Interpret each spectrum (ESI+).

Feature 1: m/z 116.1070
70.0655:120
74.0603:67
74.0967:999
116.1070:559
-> The ion is C6H14NO+. RT = 788 s.
Fragment ions: 70.0655 C4H8N+ | 74.0603 C3H8NO+ | 74.0967 C4H12N+ | 116.1070 precursor

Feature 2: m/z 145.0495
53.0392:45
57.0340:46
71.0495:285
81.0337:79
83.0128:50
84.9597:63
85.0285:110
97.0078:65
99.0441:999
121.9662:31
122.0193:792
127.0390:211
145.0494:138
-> The ion is C6H9O4+. RT = 915 s.
Fragment ions: 53.0392 C4H5+ | 57.0340 C3H5O+ | 71.0495 C4H7O+ | 81.0337 C5H5O+ | 83.0128 C4H3O2+ | 85.0285 C4H5O2+ | 99.0441 C5H7O2+ | 127.0390 C6H7O3+ | 145.0494 precursor

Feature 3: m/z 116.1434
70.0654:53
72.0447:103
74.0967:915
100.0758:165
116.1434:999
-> Ion C7H18N+, likely [M+H]+ of C7H17N; structure open. Class: Organonitrogen compounds. RT = 826 s.
Fragment ions: 74.0967 C4H12N+ | 116.1434 precursor

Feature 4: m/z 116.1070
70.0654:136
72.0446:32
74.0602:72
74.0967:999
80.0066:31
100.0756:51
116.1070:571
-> The ion is C6H14NO+. RT = 820 s.
Fragment ions: 70.0654 C4H8N+ | 74.0602 C3H8NO+ | 74.0967 C4H12N+ | 100.0756 C5H10NO+ | 116.1070 precursor

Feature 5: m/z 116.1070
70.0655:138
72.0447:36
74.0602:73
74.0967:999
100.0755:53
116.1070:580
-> The ion is C6H14NO+. RT = 757 s.
Fragment ions: 70.0655 C4H8N+ | 74.0602 C3H8NO+ | 74.0967 C4H12N+ | 100.0755 C5H10NO+ | 116.1070 precursor

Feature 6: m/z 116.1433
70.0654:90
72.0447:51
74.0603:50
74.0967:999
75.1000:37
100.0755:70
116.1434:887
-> Ion C7H18N+, likely [M+H]+ of C7H17N; structure open. RT = 793 s.
Fragment ions: 74.0967 C4H12N+ | 116.1434 precursor

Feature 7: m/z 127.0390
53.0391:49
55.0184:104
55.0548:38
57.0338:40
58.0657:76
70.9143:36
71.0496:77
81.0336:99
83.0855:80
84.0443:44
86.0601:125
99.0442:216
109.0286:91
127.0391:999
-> The ion is C6H7O3+. RT = 837 s.
Fragment ions: 53.0391 C4H5+ | 55.0184 C3H3O+ | 55.0548 C4H7+ | 57.0338 C3H5O+ | 71.0496 C4H7O+ | 81.0336 C5H5O+ | 99.0442 C5H7O2+ | 109.0286 C6H5O2+ | 127.0391 precursor

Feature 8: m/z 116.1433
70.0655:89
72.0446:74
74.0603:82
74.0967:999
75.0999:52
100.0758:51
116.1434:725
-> Ion C7H18N+, likely [M+H]+ of C7H17N; structure open. Class: Organonitrogen compounds. RT = 762 s.
Fragment ions: 74.0967 C4H12N+ | 116.1434 precursor

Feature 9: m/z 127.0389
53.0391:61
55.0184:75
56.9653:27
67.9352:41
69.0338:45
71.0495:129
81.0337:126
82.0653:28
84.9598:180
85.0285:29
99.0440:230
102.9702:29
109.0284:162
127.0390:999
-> The ion is C6H7O3+. RT = 898 s.
Fragment ions: 53.0391 C4H5+ | 55.0184 C3H3O+ | 69.0338 C4H5O+ | 71.0495 C4H7O+ | 81.0337 C5H5O+ | 85.0285 C4H5O2+ | 99.0440 C5H7O2+ | 109.0284 C6H5O2+ | 127.0390 precursor

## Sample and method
Acquired on: Q Exactive
Study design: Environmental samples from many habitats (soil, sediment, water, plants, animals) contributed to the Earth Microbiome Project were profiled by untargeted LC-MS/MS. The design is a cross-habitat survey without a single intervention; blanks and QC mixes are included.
Run type: blank
Method: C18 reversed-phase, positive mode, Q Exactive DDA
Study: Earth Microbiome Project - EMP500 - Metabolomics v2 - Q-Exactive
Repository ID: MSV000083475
